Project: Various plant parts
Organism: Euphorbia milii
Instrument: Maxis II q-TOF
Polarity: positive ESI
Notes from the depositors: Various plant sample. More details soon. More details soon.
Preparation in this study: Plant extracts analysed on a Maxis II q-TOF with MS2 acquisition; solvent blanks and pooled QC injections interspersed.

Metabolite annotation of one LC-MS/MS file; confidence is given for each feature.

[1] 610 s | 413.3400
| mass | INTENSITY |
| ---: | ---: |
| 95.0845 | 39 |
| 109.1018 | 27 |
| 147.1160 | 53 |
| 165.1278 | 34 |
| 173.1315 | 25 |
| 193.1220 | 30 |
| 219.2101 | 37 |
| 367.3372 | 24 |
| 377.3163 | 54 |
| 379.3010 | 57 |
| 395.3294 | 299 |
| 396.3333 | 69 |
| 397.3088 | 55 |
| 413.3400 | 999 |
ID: Composition C28H45O2+; not identified further. (p = 0.97).
Peaks: 413.3400 precursor | 397.3088 C27H41O2+ loss of CH4 | 395.3294 C28H43O+ loss of H2O | 379.3010 C27H39O+ loss of CH6O | 377.3163 C28H41+ loss of 2 H2O | 367.3372 C27H43+ loss of CH2O2 | 219.2101 C16H27+ | 193.1220 C12H17O2+ | 173.1315 C13H17+ | 165.1278 C11H17O+ | 147.1160 C11H15+ | 109.1018 C8H13+ | 95.0845 C7H11+

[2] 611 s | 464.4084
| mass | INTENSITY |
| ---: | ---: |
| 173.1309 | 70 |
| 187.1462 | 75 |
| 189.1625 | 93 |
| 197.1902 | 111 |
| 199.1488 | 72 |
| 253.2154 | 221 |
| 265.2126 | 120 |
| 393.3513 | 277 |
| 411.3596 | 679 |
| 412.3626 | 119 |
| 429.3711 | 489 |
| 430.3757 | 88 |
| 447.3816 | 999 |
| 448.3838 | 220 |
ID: Composition C29H54NO3+; not identified further. (p = 1.00).
Peaks: 447.3816 C29H51O3+ loss of NH3 | 429.3711 C29H49O2+ loss of H2O + NH3 | 411.3596 C29H47O+ loss of 2 H2O + NH3 | 393.3513 C29H45+ loss of H9NO3 | 265.2126 C17H29O2+ | 253.2154 C16H29O2+ | 199.1488 C15H19+ | 197.1902 C13H25O+ | 189.1625 C14H21+ | 187.1462 C14H19+ | 173.1309 C13H17+

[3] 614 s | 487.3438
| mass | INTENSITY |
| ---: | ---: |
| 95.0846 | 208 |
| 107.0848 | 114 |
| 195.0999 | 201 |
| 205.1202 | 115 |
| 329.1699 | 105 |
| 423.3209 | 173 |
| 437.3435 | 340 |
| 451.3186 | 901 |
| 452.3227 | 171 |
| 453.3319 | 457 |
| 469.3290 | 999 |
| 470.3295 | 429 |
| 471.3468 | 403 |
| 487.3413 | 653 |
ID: Composition C30H47O5+; not identified further. (p = 0.91).
Peaks: 487.3413 precursor | 469.3290 C30H45O4+ loss of H2O | 451.3186 C30H43O3+ loss of 2 H2O | 423.3209 C29H43O2+ loss of CH2O2 + H2O | 205.1202 C13H17O2+ | 195.0999 C11H15O3+ | 107.0848 C8H11+ | 95.0846 C7H11+

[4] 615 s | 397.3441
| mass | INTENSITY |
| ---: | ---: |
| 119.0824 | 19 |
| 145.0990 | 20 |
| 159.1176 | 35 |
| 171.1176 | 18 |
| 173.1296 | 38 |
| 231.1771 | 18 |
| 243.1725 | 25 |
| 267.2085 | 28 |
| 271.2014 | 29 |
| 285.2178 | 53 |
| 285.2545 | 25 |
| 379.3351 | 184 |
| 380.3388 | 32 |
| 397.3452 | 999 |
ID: Composition C28H45O+; not identified further. (p = 0.90).
Peaks: 397.3452 precursor | 379.3351 C28H43+ loss of H2O | 285.2545 C21H33+ | 285.2178 C20H29O+ | 267.2085 C20H27+ | 243.1725 C17H23O+ | 171.1176 C13H15+ | 159.1176 C12H15+ | 145.0990 C11H13+

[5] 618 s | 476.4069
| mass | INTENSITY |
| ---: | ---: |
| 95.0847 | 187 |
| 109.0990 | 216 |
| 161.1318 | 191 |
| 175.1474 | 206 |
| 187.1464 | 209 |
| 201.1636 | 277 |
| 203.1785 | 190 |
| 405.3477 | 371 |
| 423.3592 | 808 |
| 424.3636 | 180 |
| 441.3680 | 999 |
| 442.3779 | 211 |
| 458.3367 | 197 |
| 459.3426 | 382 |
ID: Likely formula C30H50O3 ([M+NH4]+, ion C30H54NO3+). (p = 0.95).
Peaks: 441.3680 C30H49O2+ loss of H2O + NH3 | 423.3592 C30H47O+ loss of 2 H2O + NH3 | 405.3477 C30H45+ loss of H9NO3 | 203.1785 C15H23+ | 201.1636 C15H21+ | 187.1464 C14H19+ | 175.1474 C13H19+ | 95.0847 C7H11+

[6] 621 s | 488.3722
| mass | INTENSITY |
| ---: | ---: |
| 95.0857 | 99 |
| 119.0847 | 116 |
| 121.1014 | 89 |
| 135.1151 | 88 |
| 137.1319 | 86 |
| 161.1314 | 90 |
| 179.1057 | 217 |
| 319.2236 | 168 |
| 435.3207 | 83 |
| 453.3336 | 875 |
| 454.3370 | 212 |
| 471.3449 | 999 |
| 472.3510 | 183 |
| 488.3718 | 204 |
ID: Likely formula C30H46O4 ([M+NH4]+, ion C30H50NO4+). (p = 0.96).
Peaks: 488.3718 precursor | 471.3449 C30H47O4+ loss of NH3 | 453.3336 C30H45O3+ loss of H2O + NH3 | 435.3207 C30H43O2+ loss of 2 H2O + NH3 | 319.2236 C20H31O3+ | 179.1057 C11H15O2+ | 137.1319 C10H17+ | 135.1151 C10H15+ | 119.0847 C9H11+ | 95.0857 C7H11+

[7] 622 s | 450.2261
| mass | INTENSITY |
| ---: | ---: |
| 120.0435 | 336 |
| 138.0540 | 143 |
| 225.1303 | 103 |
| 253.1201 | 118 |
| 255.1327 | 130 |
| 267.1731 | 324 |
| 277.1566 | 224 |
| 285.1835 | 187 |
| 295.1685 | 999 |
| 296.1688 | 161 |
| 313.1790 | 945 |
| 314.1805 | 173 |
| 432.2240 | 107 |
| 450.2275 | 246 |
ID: Composition C27H32NO5+; not identified further. Class: Prenol lipids. (p = 0.94).
Peaks: 450.2275 precursor | 313.1790 C20H25O3+ | 295.1685 C20H23O2+ | 285.1835 C19H25O2+ | 277.1566 C20H21O+ | 267.1731 C19H23O+ | 253.1201 C17H17O2+ | 138.0540 C7H8NO2+ | 120.0435 C7H6NO+

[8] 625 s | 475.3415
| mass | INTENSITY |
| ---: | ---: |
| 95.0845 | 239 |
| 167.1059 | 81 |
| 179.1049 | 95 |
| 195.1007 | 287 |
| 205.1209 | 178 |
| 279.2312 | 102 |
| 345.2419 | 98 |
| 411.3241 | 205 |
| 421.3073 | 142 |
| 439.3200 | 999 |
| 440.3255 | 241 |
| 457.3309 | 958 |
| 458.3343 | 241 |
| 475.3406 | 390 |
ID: Composition C29H47O5+; not identified further. (p = 0.98).
Peaks: 475.3406 precursor | 457.3309 C29H45O4+ loss of H2O | 439.3200 C29H43O3+ loss of 2 H2O | 421.3073 C29H41O2+ loss of 3 H2O | 411.3241 C28H43O2+ loss of CH2O2 + H2O | 345.2419 C22H33O3+ | 279.2312 C18H31O2+ | 205.1209 C13H17O2+ | 195.1007 C11H15O3+ | 179.1049 C11H15O2+ | 167.1059 C10H15O2+ | 95.0845 C7H11+

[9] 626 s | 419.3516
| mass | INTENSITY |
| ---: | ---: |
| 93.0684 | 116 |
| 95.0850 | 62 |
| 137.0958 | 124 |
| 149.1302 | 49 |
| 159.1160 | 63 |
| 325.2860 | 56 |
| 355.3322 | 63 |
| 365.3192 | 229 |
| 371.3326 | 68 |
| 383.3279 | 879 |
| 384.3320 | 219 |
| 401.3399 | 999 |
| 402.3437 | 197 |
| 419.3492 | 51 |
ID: Composition C27H47O3+; not identified further. Class: Steroids and steroid derivatives. (p = 1.00).
Peaks: 419.3492 precursor | 401.3399 C27H45O2+ loss of H2O | 383.3279 C27H43O+ loss of 2 H2O | 371.3326 C26H43O+ loss of CH4O2 | 365.3192 C27H41+ loss of 3 H2O | 355.3322 C26H43+ loss of CH2O2 + H2O | 325.2860 C24H37+ loss of C3H10O3 | 159.1160 C12H15+ | 137.0958 C9H13O+ | 95.0850 C7H11+ | 93.0684 C7H9+

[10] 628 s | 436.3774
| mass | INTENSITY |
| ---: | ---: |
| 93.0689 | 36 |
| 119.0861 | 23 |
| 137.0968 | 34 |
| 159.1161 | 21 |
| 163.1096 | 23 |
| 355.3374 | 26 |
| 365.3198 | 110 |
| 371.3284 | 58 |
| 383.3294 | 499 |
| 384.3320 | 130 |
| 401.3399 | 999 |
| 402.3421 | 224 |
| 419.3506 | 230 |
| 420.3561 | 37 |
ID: Likely formula C27H46O3 ([M+NH4]+, ion C27H50NO3+). (p = 0.96).
Peaks: 419.3506 C27H47O3+ loss of NH3 | 401.3399 C27H45O2+ loss of H2O + NH3 | 383.3294 C27H43O+ loss of 2 H2O + NH3 | 371.3284 C26H43O+ loss of CH7NO2 | 365.3198 C27H41+ loss of H9NO3

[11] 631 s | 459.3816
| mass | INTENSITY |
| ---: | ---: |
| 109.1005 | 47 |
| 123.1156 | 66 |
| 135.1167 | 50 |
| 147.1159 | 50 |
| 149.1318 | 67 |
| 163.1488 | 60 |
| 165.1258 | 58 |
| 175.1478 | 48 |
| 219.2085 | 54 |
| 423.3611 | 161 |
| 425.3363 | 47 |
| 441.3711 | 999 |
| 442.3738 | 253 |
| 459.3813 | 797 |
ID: Composition C30H51O3+; not identified further. (p = 1.00).
Peaks: 459.3813 precursor | 441.3711 C30H49O2+ loss of H2O | 425.3363 C29H45O2+ loss of CH6O | 423.3611 C30H47O+ loss of 2 H2O | 219.2085 C16H27+ | 175.1478 C13H19+ | 165.1258 C11H17O+ | 163.1488 C12H19+ | 147.1159 C11H15+ | 135.1167 C10H15+ | 123.1156 C9H15+ | 109.1005 C8H13+

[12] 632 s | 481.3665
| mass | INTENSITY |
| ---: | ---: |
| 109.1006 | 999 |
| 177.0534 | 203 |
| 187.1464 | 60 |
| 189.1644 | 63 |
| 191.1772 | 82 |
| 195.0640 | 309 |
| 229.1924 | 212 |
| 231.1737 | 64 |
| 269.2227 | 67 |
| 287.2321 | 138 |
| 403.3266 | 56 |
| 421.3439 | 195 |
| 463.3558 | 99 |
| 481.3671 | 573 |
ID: Composition C32H49O3+; not identified further. Possibly formed in the source. (p = 0.95).
Peaks: 481.3671 precursor | 463.3558 C32H47O2+ loss of H2O | 421.3439 C30H45O+ loss of C2H4O2 | 269.2227 C20H29+ | 231.1737 C16H23O+ | 229.1924 C17H25+ | 191.1772 C14H23+ | 189.1644 C14H21+ | 187.1464 C14H19+ | 177.0534 C10H9O3+ | 109.1006 C8H13+

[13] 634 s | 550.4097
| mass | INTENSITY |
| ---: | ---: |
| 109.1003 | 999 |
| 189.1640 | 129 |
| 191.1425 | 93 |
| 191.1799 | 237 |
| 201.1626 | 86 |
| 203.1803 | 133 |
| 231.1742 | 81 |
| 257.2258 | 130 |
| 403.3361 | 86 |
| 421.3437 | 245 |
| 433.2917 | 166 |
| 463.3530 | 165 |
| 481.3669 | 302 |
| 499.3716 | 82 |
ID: Likely formula C32H52O6 ([M+NH4]+, ion C32H56NO6+). (p = 0.93).
Peaks: 433.2917 C26H41O5+ | 421.3437 C30H45O+ | 403.3361 C30H43+ | 257.2258 C19H29+ | 231.1742 C16H23O+ | 203.1803 C15H23+ | 201.1626 C15H21+ | 191.1799 C14H23+ | 191.1425 C13H19O+ | 189.1640 C14H21+ | 109.1003 C8H13+

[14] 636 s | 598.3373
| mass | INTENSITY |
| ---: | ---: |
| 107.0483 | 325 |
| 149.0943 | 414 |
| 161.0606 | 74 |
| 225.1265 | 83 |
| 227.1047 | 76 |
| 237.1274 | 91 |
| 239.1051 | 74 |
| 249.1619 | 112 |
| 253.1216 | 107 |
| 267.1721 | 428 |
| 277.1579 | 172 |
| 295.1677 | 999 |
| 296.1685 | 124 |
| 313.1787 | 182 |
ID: Likely formula C34H44O8 ([M+NH4]+, ion C34H48NO8+). Class: Prenol lipids. (p = 0.96).
Peaks: 313.1787 C20H25O3+ | 295.1677 C20H23O2+ | 277.1579 C20H21O+ | 267.1721 C19H23O+ | 253.1216 C17H17O2+ | 249.1619 C19H21+ | 239.1051 C16H15O2+ | 237.1274 C17H17O+ | 227.1047 C15H15O2+ | 225.1265 C16H17O+ | 161.0606 C10H9O2+ | 149.0943 C10H13O+ | 107.0483 C7H7O+

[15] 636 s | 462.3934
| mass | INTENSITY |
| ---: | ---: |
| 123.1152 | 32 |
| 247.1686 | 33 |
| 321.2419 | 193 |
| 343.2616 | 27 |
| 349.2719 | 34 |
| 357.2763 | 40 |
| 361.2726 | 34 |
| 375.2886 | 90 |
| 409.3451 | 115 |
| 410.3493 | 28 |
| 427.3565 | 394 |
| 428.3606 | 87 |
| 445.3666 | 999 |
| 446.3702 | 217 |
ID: Composition C29H52NO3+; not identified further. (p = 1.00).
Peaks: 445.3666 C29H49O3+ loss of NH3 | 427.3565 C29H47O2+ loss of H2O + NH3 | 409.3451 C29H45O+ loss of 2 H2O + NH3 | 375.2886 C24H39O3+ loss of C5H13N | 321.2419 C20H33O3+

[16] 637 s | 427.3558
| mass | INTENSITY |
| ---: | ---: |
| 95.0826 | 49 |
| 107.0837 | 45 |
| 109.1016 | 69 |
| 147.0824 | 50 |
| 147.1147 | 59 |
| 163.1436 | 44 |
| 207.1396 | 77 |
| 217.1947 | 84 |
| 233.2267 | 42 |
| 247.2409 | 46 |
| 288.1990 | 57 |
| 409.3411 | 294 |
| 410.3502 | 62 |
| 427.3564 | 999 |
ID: Composition C29H47O2+; not identified further. (p = 0.93).
Peaks: 427.3564 precursor | 409.3411 C29H45O+ loss of H2O | 247.2409 C18H31+ | 233.2267 C17H29+ | 217.1947 C16H25+ | 207.1396 C13H19O2+ | 147.1147 C11H15+ | 109.1016 C8H13+ | 107.0837 C8H11+

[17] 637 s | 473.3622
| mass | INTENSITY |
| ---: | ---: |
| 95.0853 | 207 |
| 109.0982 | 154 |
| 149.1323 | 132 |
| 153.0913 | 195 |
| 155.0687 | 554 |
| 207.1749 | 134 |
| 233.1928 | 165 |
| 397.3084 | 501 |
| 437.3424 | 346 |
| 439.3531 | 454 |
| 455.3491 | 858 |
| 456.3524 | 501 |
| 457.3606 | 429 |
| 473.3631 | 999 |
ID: Composition C30H49O4+; not identified further. (p = 0.99).
Candidates for C30H48O4 [M+H]+, with the chance of each: Wilfolic acid C, CC1C(=O)C(O)CC2C1(C)CCC1C2(C)CCC2(C)C3CC(C)(C(=O)O)CCC3(C)CCC12C: 0.21 | Salaspermic acid, CC1C2(O)CCC3C4(C)CCC5(C)C6CC(C)(C(=O)O)CCC6(C)CCC5(C)C4CCC13CO2: 0.11 | none of these: 0.68
Peaks: 473.3631 precursor | 455.3491 C30H47O3+ loss of H2O | 437.3424 C30H45O2+ loss of 2 H2O | 397.3084 C27H41O2+ loss of C3H8O2 | 207.1749 C14H23O+ | 155.0687 C8H11O3+ | 153.0913 C9H13O2+ | 95.0853 C7H11+

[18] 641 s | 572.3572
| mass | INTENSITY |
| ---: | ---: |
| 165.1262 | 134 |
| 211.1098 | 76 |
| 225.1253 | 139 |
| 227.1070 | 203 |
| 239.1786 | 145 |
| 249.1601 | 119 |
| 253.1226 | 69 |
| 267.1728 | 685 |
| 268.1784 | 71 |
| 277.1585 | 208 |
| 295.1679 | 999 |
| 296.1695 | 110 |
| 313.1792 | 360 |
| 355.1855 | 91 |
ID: Likely formula C33H46O7 ([M+NH4]+, ion C33H50NO7+). (p = 0.99).
Peaks: 355.1855 C22H27O4+ | 313.1792 C20H25O3+ | 295.1679 C20H23O2+ | 277.1585 C20H21O+ | 267.1728 C19H23O+ | 253.1226 C17H17O2+ | 239.1786 C18H23+ | 227.1070 C15H15O2+ | 225.1253 C16H17O+ | 211.1098 C15H15O+ | 165.1262 C11H17O+

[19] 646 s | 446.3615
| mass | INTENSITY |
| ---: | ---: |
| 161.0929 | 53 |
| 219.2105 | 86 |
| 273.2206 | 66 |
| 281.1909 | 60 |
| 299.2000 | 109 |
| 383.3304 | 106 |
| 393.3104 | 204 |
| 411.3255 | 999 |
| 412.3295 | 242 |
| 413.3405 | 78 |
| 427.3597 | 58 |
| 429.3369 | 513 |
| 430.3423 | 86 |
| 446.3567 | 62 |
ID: Likely formula C28H44O3 ([M+NH4]+, ion C28H48NO3+). (p = 0.93).
Peaks: 446.3567 precursor | 429.3369 C28H45O3+ loss of NH3 | 411.3255 C28H43O2+ loss of H2O + NH3 | 393.3104 C28H41O+ loss of 2 H2O + NH3 | 383.3304 C27H43O+ loss of CH5NO2 | 273.2206 C19H29O+ | 219.2105 C16H27+

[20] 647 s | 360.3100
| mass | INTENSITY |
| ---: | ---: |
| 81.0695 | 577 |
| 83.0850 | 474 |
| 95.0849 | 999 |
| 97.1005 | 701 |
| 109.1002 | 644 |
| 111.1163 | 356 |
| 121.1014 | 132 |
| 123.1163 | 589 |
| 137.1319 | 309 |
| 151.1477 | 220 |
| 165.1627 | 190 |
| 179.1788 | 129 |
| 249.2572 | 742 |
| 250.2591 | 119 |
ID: Likely formula C20H38O4 ([M+NH4]+, ion C20H42NO4+). (p = 0.99).
Peaks: 249.2572 C18H33+ | 179.1788 C13H23+ | 165.1627 C12H21+ | 151.1477 C11H19+ | 137.1319 C10H17+ | 123.1163 C9H15+ | 111.1163 C8H15+ | 109.1002 C8H13+ | 97.1005 C7H13+ | 95.0849 C7H11+ | 83.0850 C6H11+ | 81.0695 C6H9+
